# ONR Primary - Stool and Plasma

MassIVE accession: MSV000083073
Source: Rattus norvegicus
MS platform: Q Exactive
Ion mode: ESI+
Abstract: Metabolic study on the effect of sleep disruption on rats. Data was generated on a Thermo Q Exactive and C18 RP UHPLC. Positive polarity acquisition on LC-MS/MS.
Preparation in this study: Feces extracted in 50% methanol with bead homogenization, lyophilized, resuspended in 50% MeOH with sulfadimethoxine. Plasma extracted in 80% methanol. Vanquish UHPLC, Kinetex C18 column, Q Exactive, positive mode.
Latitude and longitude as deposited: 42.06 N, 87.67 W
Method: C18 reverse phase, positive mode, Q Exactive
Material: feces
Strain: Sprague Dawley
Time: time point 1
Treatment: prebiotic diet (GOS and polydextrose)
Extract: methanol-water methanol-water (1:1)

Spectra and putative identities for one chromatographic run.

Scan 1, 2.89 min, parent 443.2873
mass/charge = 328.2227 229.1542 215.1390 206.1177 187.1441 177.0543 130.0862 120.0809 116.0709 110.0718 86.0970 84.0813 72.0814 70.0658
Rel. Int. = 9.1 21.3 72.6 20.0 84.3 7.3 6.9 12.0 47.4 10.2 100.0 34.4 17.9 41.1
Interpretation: C21H39N4O6+; most likely C21H38N4O6 as [M+H]+. No structure assigned. Confidence 0.97.
Peak formulas, by exact mass: 328.2227: C16H30N3O4+; 229.1542: C11H21N2O3+; 215.1390: C10H19N2O3+; 206.1177: C12H16NO2+; 187.1441: C9H19N2O2+; 177.0543: C10H9O3+; 130.0862: C6H12NO2+; 120.0809: C8H10N+; 116.0709: C5H10NO2+; 110.0718: C5H8N3+; 86.0970: C5H12N+; 84.0813: C5H10N+; 72.0814: C4H10N+; 70.0658: C4H8N+
Ranked candidates for C21H38N4O6 [M+H]+: CCC(C)C(NC(=O)C(N)C(C)O)C(=O)NC(C(=O)N1CCCC1C(=O)O)C(C)CC (in silico), p=7%; CCC(C)C(NC(=O)C(N)C(C)O)C(=O)NC(CC(C)C)C(=O)N1CCCC1C(=O)O (in silico), p=4%; other, p=89%

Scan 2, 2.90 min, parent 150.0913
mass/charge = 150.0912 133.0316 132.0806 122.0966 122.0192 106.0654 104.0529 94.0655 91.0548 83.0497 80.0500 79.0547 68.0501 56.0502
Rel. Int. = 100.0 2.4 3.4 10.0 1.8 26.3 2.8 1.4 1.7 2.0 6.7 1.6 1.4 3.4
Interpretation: Composition C9H12NO+; not identified further. Confidence 1.00.
Peak formulas, by exact mass: 150.0912: precursor; 132.0806: C9H10N+ (loss of H2O); 122.0966: C8H12N+ (loss of CO); 106.0654: C7H8N+ (loss of C2H4O); 94.0655: C6H8N+ (loss of C3H4O); 91.0548: C7H7+ (loss of C2H5NO); 83.0497: C5H7O+ (loss of C4H5N); 80.0500: C5H6N+ (loss of C4H6O); 79.0547: C6H7+ (loss of C3H5NO); 68.0501: C4H6N+ (loss of C5H6O); 56.0502: C3H6N+ (loss of C6H6O)

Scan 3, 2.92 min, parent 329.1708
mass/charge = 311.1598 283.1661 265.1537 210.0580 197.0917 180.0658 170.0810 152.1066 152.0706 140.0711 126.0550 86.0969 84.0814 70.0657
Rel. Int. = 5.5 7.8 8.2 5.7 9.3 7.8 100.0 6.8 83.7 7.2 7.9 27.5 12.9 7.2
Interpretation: C15H25N2O6+; most likely C15H24N2O6 as [M+H]+. No structure assigned. Class: Carboxylic acids and derivatives. Confidence 0.88.
Peak formulas, by exact mass: 311.1598: C15H23N2O5+ (loss of H2O); 283.1661: C14H23N2O4+ (loss of CH2O2); 197.0917: C9H13N2O3+; 180.0658: C9H10NO3+; 170.0810: C8H12NO3+; 152.1066: C9H14NO+; 152.0706: C8H10NO2+; 140.0711: C7H10NO2+; 126.0550: C6H8NO2+; 86.0969: C5H12N+; 84.0814: C5H10N+; 70.0657: C4H8N+

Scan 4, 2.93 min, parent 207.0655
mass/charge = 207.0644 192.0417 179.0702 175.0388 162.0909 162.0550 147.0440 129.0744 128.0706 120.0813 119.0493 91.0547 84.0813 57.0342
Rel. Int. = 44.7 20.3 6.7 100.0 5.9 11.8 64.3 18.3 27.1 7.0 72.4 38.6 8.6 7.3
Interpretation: Composition C11H11O4+; not identified further. Class: Cinnamic acids and derivatives. Confidence 1.00.
Peak formulas, by exact mass: 207.0644: precursor; 192.0417: C10H8O4+•; 179.0702: C10H11O3+ (loss of CO); 175.0388: C10H7O3+ (loss of CH4O); 147.0440: C9H7O2+ (loss of C2H4O2); 119.0493: C8H7O+ (loss of C3H4O3); 91.0547: C7H7+; 57.0342: C3H5O+

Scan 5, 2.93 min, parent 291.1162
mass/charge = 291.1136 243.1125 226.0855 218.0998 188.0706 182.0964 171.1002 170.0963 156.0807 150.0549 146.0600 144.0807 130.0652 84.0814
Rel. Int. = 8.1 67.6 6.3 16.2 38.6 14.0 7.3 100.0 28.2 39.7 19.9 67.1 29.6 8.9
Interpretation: C15H19N2O2S+; most likely C15H18N2O2S as [M+H]+. No structure assigned. Confidence 0.92.
Peak formulas, by exact mass: 291.1136: precursor; 243.1125: C14H15N2O2+ (loss of CH4S); 218.0998: C13H16NS+ (loss of C2H3NO2); 188.0706: C11H10NO2+; 182.0964: C13H12N+; 170.0963: C12H12N+; 156.0807: C11H10N+; 150.0549: C8H8NO2+; 146.0600: C9H8NO+; 144.0807: C10H10N+; 130.0652: C9H8N+; 84.0814: C5H10N+
Ranked candidates for C15H18N2O2S [M+H]+: CSCCC1NC(C(=O)O)Cc2c1[nH]c1ccccc21 (in silico), p=19%; other, p=81%

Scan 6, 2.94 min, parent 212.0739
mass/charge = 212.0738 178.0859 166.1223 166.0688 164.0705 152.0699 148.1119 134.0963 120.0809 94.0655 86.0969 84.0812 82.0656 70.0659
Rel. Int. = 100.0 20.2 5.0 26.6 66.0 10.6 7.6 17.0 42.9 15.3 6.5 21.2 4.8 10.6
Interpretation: Best ion formula, uncertain: C10H14NO2S+. Confidence 0.61.
Peak formulas, by exact mass: 212.0738: precursor; 178.0859: C10H12NO2+ (loss of H2S); 166.0688: C9H12NS+ (loss of CH2O2); 164.0705: C9H10NO2+ (loss of CH4S); 152.0699: C8H10NO2+ (loss of C2H4S); 148.1119: C10H14N+ (loss of O2S); 134.0963: C9H12N+ (loss of CH2O2S); 120.0809: C8H10N+ (loss of C2H4O2S); 94.0655: C6H8N+; 84.0812: C5H10N+; 82.0656: C5H8N+; 70.0659: C4H8N+

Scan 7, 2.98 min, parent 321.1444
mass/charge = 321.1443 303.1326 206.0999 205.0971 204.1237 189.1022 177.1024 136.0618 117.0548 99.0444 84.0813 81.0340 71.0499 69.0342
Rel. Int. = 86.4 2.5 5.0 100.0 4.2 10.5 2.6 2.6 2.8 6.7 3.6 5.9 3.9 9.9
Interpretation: Level 4: C16H21N2O5+.
Peak formulas, by exact mass: 321.1443: precursor; 205.0971: C11H13N2O2+; 189.1022: C11H13N2O+; 99.0444: C5H7O2+; 81.0340: C5H5O+; 69.0342: C4H5O+

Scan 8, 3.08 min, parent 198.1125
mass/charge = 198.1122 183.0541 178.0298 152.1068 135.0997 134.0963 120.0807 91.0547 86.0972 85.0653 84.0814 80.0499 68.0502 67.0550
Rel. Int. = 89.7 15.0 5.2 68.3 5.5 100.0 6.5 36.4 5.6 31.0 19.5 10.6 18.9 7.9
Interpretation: C10H16NO3+; most likely C10H15NO3 as [M+H]+. No structure assigned. Confidence 0.96.
Peak formulas, by exact mass: 198.1122: precursor; 152.1068: C9H14NO+ (loss of CH2O2); 134.0963: C9H12N+ (loss of CH2O2 + H2O); 120.0807: C8H10N+ (loss of C2H6O3); 91.0547: C7H7+; 86.0972: C5H12N+; 85.0653: C5H9O+; 84.0814: C5H10N+; 80.0499: C5H6N+; 68.0502: C4H6N+; 67.0550: C5H7+
Ranked candidates for C10H15NO3 [M+H]+: O=C(O)C(O)CCCCn1cccc1 (in silico), p=14%; other, p=86%

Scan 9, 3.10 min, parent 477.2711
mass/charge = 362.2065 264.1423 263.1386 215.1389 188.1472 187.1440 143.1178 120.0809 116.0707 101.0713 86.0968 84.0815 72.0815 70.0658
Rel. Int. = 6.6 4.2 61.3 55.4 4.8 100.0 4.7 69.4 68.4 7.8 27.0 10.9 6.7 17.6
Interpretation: C24H37N4O6+; most likely C24H36N4O6 as [M+H]+. No structure assigned. Class: Polypeptides. Confidence 0.99.
Peak formulas, by exact mass: 362.2065: C19H28N3O4+; 263.1386: C14H19N2O3+; 215.1389: C10H19N2O3+; 187.1440: C9H19N2O2+; 143.1178: C7H15N2O+; 120.0809: C8H10N+; 116.0707: C5H10NO2+; 101.0713: C4H9N2O+; 86.0968: C5H12N+; 84.0815: C5H10N+; 72.0815: C4H10N+; 70.0658: C4H8N+
Ranked candidates for C24H36N4O6 [M+H]+: CCC(C)C(NC(=O)C(N)C(C)O)C(=O)NC(Cc1ccccc1)C(=O)N1CCCC1C(=O)O (in silico), p=19%; CC(C)CC(NC(=O)C(N)C(C)O)C(=O)NC(Cc1ccccc1)C(=O)N1CCCC1C(=O)O (in silico), p=3%; other, p=78%

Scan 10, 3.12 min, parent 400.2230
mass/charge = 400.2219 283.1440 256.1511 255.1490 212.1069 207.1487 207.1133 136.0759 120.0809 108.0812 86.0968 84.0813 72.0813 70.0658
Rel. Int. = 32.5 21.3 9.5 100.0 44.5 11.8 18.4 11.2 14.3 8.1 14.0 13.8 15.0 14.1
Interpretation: Level 4: C22H29N3O4 | [M+H]+.
Peak formulas, by exact mass: 400.2219: precursor; 283.1440: C17H19N2O2+; 255.1490: C16H19N2O+; 212.1069: C14H14NO+; 207.1487: C12H19N2O+; 207.1133: C11H15N2O2+; 136.0759: C8H10NO+; 120.0809: C8H10N+; 108.0812: C7H10N+; 86.0968: C5H12N+; 84.0813: C5H10N+; 72.0813: C4H10N+; 70.0658: C4H8N+

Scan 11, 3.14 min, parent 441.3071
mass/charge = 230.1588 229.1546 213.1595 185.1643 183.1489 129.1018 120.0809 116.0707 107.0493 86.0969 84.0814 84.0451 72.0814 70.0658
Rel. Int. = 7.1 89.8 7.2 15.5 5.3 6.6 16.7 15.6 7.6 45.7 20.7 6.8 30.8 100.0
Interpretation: C22H41N4O5+; most likely C22H40N4O5 as [M+H]+. No structure assigned. Confidence 0.98.
Peak formulas, by exact mass: 229.1546: C11H21N2O3+; 213.1595: C11H21N2O2+; 185.1643: C10H21N2O+; 183.1489: C10H19N2O+; 129.1018: C6H13N2O+; 120.0809: C8H10N+; 116.0707: C5H10NO2+; 107.0493: C7H7O+; 86.0969: C5H12N+; 84.0814: C5H10N+; 84.0451: C4H6NO+; 72.0814: C4H10N+; 70.0658: C4H8N+

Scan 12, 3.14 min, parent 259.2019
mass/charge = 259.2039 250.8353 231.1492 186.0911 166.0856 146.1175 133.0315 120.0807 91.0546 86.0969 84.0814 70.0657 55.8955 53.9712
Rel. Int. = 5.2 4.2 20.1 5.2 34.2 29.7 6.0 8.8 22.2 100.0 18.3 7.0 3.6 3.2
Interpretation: C13H27N2O3+; most likely C13H26N2O3 as [M+H]+. No structure assigned. Class: Carboxylic acids and derivatives. Confidence 0.94.
Peak formulas, by exact mass: 259.2039: precursor; 146.1175: C7H16NO2+; 120.0807: C8H10N+; 91.0546: C7H7+; 86.0969: C5H12N+; 84.0814: C5H10N+; 70.0657: C4H8N+
Ranked candidates for C13H26N2O3 [M+H]+: Leu-leu-ome, COC(=O)C(CC(C)C)NC(=O)C(N)CC(C)C, p=10%; other, p=90%

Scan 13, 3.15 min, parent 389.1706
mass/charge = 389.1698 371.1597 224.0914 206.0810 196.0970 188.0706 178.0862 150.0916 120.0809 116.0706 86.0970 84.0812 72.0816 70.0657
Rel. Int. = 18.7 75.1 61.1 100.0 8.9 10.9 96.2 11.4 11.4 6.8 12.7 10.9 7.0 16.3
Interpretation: Composition C20H25N2O6+; not identified further. Class: Carboxylic acids and derivatives. Confidence 0.91.
Peak formulas, by exact mass: 389.1698: precursor; 371.1597: C20H23N2O5+ (loss of H2O); 224.0914: C11H14NO4+; 206.0810: C11H12NO3+; 196.0970: C10H14NO3+; 188.0706: C11H10NO2+; 178.0862: C10H12NO2+; 150.0916: C9H12NO+; 120.0809: C8H10N+; 116.0706: C5H10NO2+; 86.0970: C5H12N+; 84.0812: C5H10N+; 72.0816: C4H10N+; 70.0657: C4H8N+

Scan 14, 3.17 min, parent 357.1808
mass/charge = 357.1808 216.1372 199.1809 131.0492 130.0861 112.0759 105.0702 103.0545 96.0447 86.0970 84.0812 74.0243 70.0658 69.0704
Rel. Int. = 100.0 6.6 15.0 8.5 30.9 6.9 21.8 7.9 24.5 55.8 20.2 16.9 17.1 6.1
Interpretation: Best formula C20H24N2O4 as [M+H]+; not identified further.
Peak formulas, by exact mass: 357.1808: precursor; 131.0492: C9H7O+; 130.0861: C6H12NO2+; 112.0759: C6H10NO+; 105.0702: C8H9+; 103.0545: C8H7+; 96.0447: C5H6NO+; 86.0970: C5H12N+; 84.0812: C5H10N+; 74.0243: C2H4NO2+; 70.0658: C4H8N+; 69.0704: C5H9+

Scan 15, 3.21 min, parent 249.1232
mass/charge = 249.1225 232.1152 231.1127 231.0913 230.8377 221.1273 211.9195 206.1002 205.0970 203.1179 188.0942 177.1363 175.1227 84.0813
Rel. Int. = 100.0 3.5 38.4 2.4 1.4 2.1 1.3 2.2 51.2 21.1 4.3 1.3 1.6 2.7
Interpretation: C13H17N2O3+; most likely C13H16N2O3 as [M+H]+. No structure assigned. Confidence 0.92.
Peak formulas, by exact mass: 249.1225: precursor; 231.1127: C13H15N2O2+ (loss of H2O); 205.0970: C11H13N2O2+ (loss of C2H4O); 203.1179: C12H15N2O+ (loss of CH2O2); 84.0813: C5H10N+
Ranked candidates for C13H16N2O3 [M+H]+: Cc1cc2c(cc1C)n(CCO)c(=O)c(=O)n2C (in silico), p=14%; other, p=86%

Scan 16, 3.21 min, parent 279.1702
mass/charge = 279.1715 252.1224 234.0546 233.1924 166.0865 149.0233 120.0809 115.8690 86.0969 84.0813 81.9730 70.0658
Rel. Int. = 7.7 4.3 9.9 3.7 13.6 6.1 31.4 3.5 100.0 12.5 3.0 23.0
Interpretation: Formula C15H22N2O3, ion [M+H]+. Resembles H-Leu-Phe-OH (NC(CC(C)C)C(=O)NC(Cc1ccccc1)C(=O)O) but not peak for peak; possibly an isomer.
Peak formulas, by exact mass: 279.1715: precursor; 166.0865: C9H12NO2+; 149.0233: C8H5O3+; 120.0809: C8H10N+; 86.0969: C5H12N+; 84.0813: C5H10N+; 70.0658: C4H8N+

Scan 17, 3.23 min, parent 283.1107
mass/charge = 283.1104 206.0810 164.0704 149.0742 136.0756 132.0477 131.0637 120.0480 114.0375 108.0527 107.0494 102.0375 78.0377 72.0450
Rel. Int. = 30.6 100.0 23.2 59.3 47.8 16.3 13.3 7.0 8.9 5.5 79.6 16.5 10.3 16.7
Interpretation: C13H19N2O3S+; most likely C13H18N2O3S as [M+H]+. No structure assigned. Confidence 1.00.
Peak formulas, by exact mass: 283.1104: precursor; 206.0810: C11H12NO3+ (loss of C2H7NS); 164.0704: C9H10NO2+; 149.0742: C5H13N2OS+; 136.0756: C8H10NO+; 132.0477: C5H10NOS+; 131.0637: C5H11N2S+; 120.0480: C4H10NOS+; 114.0375: C5H8NS+; 107.0494: C7H7O+; 102.0375: C4H8NS+; 78.0377: C2H8NS+; 72.0450: C3H6NO+
Ranked candidates for C13H18N2O3S [M+H]+: O=C(CCN=C(O)Cc1ccc(O)cc1)NCCS (in silico), p=12%; other, p=88%

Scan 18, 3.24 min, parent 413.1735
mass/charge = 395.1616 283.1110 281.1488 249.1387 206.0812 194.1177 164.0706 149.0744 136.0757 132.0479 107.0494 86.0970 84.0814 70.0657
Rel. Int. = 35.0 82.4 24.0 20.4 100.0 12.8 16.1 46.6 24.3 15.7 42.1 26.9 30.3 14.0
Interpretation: C19H29N2O6S+; most likely C19H28N2O6S as [M+H]+. No structure assigned. Confidence 0.95.
Peak formulas, by exact mass: 283.1110: C13H19N2O3S+; 281.1488: C14H21N2O4+; 249.1387: C17H17N2+; 206.0812: C11H12NO3+; 194.1177: C11H16NO2+; 164.0706: C9H10NO2+; 149.0744: C5H13N2OS+; 136.0757: C8H10NO+; 132.0479: C5H10NOS+; 107.0494: C7H7O+; 86.0970: C5H12N+; 84.0814: C5H10N+; 70.0657: C4H8N+
Ranked candidates for C19H28N2O6S [M+H]+: CC(C)(CO)C(O)C(=O)NCCC(=O)NCCSC(=O)Cc1ccc(O)cc1 (in silico), p=17%; other, p=83%

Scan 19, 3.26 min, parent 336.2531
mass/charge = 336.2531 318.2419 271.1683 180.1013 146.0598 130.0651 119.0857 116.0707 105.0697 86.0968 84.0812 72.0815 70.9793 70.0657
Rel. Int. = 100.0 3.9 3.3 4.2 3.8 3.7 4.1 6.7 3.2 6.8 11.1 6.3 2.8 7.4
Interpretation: Composition C20H34NO3+; not identified further. Confidence 0.97.
Peak formulas, by exact mass: 336.2531: precursor; 318.2419: C20H32NO2+ (loss of H2O); 180.1013: C10H14NO2+; 146.0598: C9H8NO+; 130.0651: C9H8N+; 119.0857: C9H11+; 116.0707: C5H10NO2+; 105.0697: C8H9+; 86.0968: C5H12N+; 84.0812: C5H10N+; 72.0815: C4H10N+; 70.0657: C4H8N+

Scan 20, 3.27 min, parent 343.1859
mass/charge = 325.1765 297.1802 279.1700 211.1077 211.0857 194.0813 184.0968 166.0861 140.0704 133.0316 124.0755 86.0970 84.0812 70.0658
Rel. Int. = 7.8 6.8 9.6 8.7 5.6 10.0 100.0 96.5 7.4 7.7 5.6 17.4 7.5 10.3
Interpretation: C16H27N2O6+; most likely C16H26N2O6 as [M+H]+. No structure assigned. Confidence 0.87.
Peak formulas, by exact mass: 325.1765: C16H25N2O5+ (loss of H2O); 297.1802: C15H25N2O4+ (loss of CH2O2); 279.1700: C15H23N2O3+ (loss of CH2O2 + H2O); 211.1077: C10H15N2O3+; 194.0813: C10H12NO3+; 184.0968: C9H14NO3+; 166.0861: C9H12NO2+; 140.0704: C7H10NO2+; 124.0755: C7H10NO+; 86.0970: C5H12N+; 84.0812: C5H10N+; 70.0658: C4H8N+
Ranked candidates for C16H26N2O6 [M+H]+: CCC(C)C(NC(=O)C1CCCN1C(=O)CCCC(=O)O)C(=O)O (in silico), p=10%; other, p=90%

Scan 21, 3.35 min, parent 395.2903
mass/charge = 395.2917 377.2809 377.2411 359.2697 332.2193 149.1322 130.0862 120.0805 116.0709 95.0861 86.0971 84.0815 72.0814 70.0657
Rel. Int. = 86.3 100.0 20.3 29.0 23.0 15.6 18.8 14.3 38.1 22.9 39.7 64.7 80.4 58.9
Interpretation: C22H39N2O4+; most likely C22H38N2O4 as [M+H]+. No structure assigned. Confidence 0.83.
Peak formulas, by exact mass: 395.2917: precursor; 377.2809: C22H37N2O3+ (loss of H2O); 359.2697: C22H35N2O2+ (loss of 2 H2O); 149.1322: C11H17+; 130.0862: C6H12NO2+; 120.0805: C8H10N+; 116.0709: C5H10NO2+; 95.0861: C7H11+; 86.0971: C5H12N+; 84.0815: C5H10N+; 72.0814: C4H10N+; 70.0657: C4H8N+

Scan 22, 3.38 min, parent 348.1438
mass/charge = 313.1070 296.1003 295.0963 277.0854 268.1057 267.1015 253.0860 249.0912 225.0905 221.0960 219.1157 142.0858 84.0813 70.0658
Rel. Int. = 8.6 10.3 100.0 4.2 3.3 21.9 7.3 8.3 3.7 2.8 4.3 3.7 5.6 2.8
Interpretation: C18H22NO6+; most likely C18H18O6 as [M+NH4]+. No structure assigned. Confidence 0.95.
Peak formulas, by exact mass: 313.1070: C18H17O5+ (loss of H2O + NH3); 295.0963: C18H15O4+ (loss of 2 H2O + NH3); 277.0854: C18H13O3+ (loss of H9NO3); 267.1015: C17H15O3+ (loss of CH7NO3); 253.0860: C16H13O3+ (loss of C2H9NO3); 249.0912: C17H13O2+ (loss of CH9NO4)
Ranked candidates for C18H18O6 [M+NH4]+: O=C(O)CCc1ccc(O)c(-c2cc(CCC(=O)O)ccc2O)c1, p=9%; 2,2-bis(3-hydroxyphenyl)hexanedioic acid, O=C(O)CCCC(C(=O)O)(c1cccc(O)c1)c1cccc(O)c1, p=4%; O=C(O)CCc1cccc(O)c1-c1c(O)cccc1CCC(=O)O (in silico), p=3%; other, p=84%

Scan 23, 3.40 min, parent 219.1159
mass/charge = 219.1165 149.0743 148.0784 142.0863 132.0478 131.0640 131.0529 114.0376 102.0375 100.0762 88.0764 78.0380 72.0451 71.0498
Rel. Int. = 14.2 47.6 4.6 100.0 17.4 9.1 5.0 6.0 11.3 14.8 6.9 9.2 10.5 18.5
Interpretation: C9H19N2O2S+; most likely C9H18N2O2S as [M+H]+. No structure assigned. Class: Carboxylic acids and derivatives. Confidence 0.97.
Peak formulas, by exact mass: 219.1165: precursor; 149.0743: C5H13N2OS+ (loss of C4H6O); 148.0784: C6H14NOS+ (loss of C3H5NO); 142.0863: C7H12NO2+ (loss of C2H7NS); 132.0478: C5H10NOS+ (loss of C4H9NO); 131.0640: C5H11N2S+ (loss of C4H8O2); 131.0529: C6H11OS+ (loss of C3H8N2O); 114.0376: C5H8NS+; 102.0375: C4H8NS+; 100.0762: C5H10NO+; 88.0764: C4H10NO+; 78.0380: C2H8NS+; 72.0451: C3H6NO+; 71.0498: C4H7O+
Ranked candidates for C9H18N2O2S [M+H]+: CC(C)C(=O)NCCC(=O)NCCS (in silico), p=16%; N-[3-oxo-3-(2-sulfanylethylamino)propyl]butanamide, CCCC(=O)NCCC(=O)NCCS, p=8%; other, p=76%

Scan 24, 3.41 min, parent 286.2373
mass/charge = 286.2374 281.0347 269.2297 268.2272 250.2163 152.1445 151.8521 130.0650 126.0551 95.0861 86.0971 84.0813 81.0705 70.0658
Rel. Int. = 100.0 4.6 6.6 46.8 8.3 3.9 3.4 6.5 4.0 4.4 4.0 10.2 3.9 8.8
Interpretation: C16H32NO3+; most likely C16H31NO3 as [M+H]+. No structure assigned. Confidence 0.92.
Peak formulas, by exact mass: 286.2374: precursor; 268.2272: C16H30NO2+ (loss of H2O); 250.2163: C16H28NO+ (loss of 2 H2O); 152.1445: C10H18N+; 126.0551: C6H8NO2+; 95.0861: C7H11+; 86.0971: C5H12N+; 84.0813: C5H10N+; 81.0705: C6H9+; 70.0658: C4H8N+
Ranked candidates for C16H31NO3 [M+H]+: CC1NC(CCCCCCCCCC(=O)O)CCC1O (in silico), p=14%; other, p=86%

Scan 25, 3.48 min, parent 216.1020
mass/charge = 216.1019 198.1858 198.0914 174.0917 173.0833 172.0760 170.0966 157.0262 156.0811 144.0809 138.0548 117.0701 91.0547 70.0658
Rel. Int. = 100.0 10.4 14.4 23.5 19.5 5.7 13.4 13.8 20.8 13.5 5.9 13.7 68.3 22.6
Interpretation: Composition C13H14NO2+; not identified further. Confidence 0.99.
Peak formulas, by exact mass: 216.1019: precursor; 198.0914: C13H12NO+ (loss of H2O); 174.0917: C11H12NO+ (loss of C2H2O); 173.0833: C11H11NO+•; 172.0760: C11H10NO+ (loss of C2H4O); 170.0966: C12H12N+ (loss of CH2O2); 156.0811: C11H10N+ (loss of C2H4O2); 144.0809: C10H10N+ (loss of C3H4O2); 138.0548: C7H8NO2+ (loss of C6H6); 117.0701: C9H9+ (loss of C4H5NO2); 91.0547: C7H7+; 70.0658: C4H8N+

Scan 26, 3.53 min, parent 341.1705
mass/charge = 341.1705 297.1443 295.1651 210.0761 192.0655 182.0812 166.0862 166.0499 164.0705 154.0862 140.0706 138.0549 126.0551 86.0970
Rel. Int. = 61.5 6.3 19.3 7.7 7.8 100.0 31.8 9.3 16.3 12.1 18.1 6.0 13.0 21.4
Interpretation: Composition C16H25N2O6+; not identified further. Class: Carboxylic acids and derivatives. Confidence 0.99.
Peak formulas, by exact mass: 341.1705: precursor; 297.1443: C14H21N2O5+ (loss of C2H4O); 295.1651: C15H23N2O4+ (loss of CH2O2); 210.0761: C10H12NO4+; 192.0655: C10H10NO3+; 182.0812: C9H12NO3+; 166.0862: C9H12NO2+; 166.0499: C8H8NO3+; 164.0705: C9H10NO2+; 154.0862: C8H12NO2+; 140.0706: C7H10NO2+; 138.0549: C7H8NO2+; 126.0551: C6H8NO2+; 86.0970: C5H12N+

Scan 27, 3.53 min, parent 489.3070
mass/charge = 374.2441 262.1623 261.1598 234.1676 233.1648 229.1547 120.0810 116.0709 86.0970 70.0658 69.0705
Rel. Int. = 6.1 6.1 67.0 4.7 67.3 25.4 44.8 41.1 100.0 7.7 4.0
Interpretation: C26H41N4O5+; most likely C26H40N4O5 as [M+H]+. No structure assigned. Confidence 1.00.
Peak formulas, by exact mass: 374.2441: C21H32N3O3+; 261.1598: C15H21N2O2+; 233.1648: C14H21N2O+; 229.1547: C11H21N2O3+; 120.0810: C8H10N+; 116.0709: C5H10NO2+; 86.0970: C5H12N+; 70.0658: C4H8N+
Ranked candidates for C26H40N4O5 [M+H]+: CCC(C)C(N)C(=O)NC(Cc1ccccc1)C(=O)NC(C(=O)N1CCCC1C(=O)O)C(C)CC (in silico), p=9%; CCC(C)C(N)C(=O)NC(Cc1ccccc1)C(=O)NC(CC(C)C)C(=O)N1CCCC1C(=O)O (in silico), p=3%; CCC(C)C(NC(=O)C(Cc1ccccc1)NC(=O)C(N)CC(C)C)C(=O)N1CCCC1C(=O)O (in silico), p=3%; other, p=85%

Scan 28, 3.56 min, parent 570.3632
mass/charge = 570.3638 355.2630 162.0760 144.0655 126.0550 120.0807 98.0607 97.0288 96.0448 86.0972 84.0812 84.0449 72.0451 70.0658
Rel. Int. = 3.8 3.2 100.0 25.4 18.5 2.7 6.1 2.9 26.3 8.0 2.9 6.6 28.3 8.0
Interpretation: C30H52NO9+; most likely C30H51NO9 as [M+H]+. No structure assigned. Class: Steroids and steroid derivatives. Confidence 0.95.
Peak formulas, by exact mass: 570.3638: precursor; 162.0760: C6H12NO4+; 144.0655: C6H10NO3+; 126.0550: C6H8NO2+; 98.0607: C5H8NO+; 96.0448: C5H6NO+; 86.0972: C5H12N+; 84.0449: C4H6NO+; 72.0451: C3H6NO+; 70.0658: C4H8N+

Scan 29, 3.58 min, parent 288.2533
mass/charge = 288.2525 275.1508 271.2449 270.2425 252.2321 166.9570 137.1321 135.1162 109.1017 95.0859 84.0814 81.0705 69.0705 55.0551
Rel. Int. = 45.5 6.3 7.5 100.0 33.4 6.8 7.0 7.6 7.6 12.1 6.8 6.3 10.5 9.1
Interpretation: C16H34NO3+; most likely C16H33NO3 as [M+H]+. No structure assigned. Confidence 0.91.
Peak formulas, by exact mass: 288.2525: precursor; 270.2425: C16H32NO2+ (loss of H2O); 252.2321: C16H30NO+ (loss of 2 H2O); 137.1321: C10H17+; 135.1162: C10H15+; 109.1017: C8H13+; 95.0859: C7H11+; 84.0814: C5H10N+; 81.0705: C6H9+; 69.0705: C5H9+; 55.0551: C4H7+

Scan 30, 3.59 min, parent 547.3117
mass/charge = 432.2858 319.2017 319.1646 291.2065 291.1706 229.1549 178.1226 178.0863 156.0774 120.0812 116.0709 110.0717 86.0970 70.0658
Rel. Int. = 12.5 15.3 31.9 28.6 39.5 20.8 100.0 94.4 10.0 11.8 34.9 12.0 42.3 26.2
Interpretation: C28H43N4O7+; most likely C28H42N4O7 as [M+H]+. No structure assigned. Confidence 0.91.
Peak formulas, by exact mass: 432.2858: C24H38N3O4+; 319.2017: C18H27N2O3+; 319.1646: C17H23N2O4+; 291.2065: C17H27N2O2+; 291.1706: C16H23N2O3+; 229.1549: C11H21N2O3+; 178.1226: C11H16NO+; 178.0863: C10H12NO2+; 156.0774: C6H10N3O2+; 120.0812: C8H10N+; 116.0709: C5H10NO2+; 110.0717: C5H8N3+; 86.0970: C5H12N+; 70.0658: C4H8N+

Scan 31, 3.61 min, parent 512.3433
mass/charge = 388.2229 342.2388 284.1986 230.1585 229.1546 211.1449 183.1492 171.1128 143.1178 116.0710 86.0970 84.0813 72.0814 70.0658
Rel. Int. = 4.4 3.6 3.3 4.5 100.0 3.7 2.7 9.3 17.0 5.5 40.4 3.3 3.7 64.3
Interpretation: C25H46N5O6+; most likely C25H45N5O6 as [M+H]+. No structure assigned. Confidence 0.98.
Peak formulas, by exact mass: 229.1546: C11H21N2O3+; 171.1128: C8H15N2O2+; 143.1178: C7H15N2O+; 116.0710: C5H10NO2+; 86.0970: C5H12N+; 70.0658: C4H8N+

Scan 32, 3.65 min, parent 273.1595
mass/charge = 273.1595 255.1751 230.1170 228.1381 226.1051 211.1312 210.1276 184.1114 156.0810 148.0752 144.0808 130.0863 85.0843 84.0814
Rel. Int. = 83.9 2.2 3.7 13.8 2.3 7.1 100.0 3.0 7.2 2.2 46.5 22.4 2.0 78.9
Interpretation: C16H21N2O2+; most likely C16H20N2O2 as [M+H]+. No structure assigned. Class: Carboxylic acids and derivatives. Confidence 0.95.
Peak formulas, by exact mass: 273.1595: precursor; 228.1381: C15H18NO+ (loss of CH3NO); 210.1276: C15H16N+ (loss of CH5NO2); 156.0810: C11H10N+; 144.0808: C10H10N+; 130.0863: C6H12NO2+; 84.0814: C5H10N+

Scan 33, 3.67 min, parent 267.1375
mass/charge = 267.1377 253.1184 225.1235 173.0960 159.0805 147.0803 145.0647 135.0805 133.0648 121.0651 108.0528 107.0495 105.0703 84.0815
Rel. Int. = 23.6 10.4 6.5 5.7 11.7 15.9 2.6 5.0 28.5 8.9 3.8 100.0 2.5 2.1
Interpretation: Composition C18H19O2+; not identified further. Confidence 1.00.
Peak formulas, by exact mass: 267.1377: precursor; 173.0960: C12H13O+ (loss of C6H6O); 159.0805: C11H11O+; 147.0803: C10H11O+; 135.0805: C9H11O+; 133.0648: C9H9O+; 121.0651: C8H9O+; 107.0495: C7H7O+
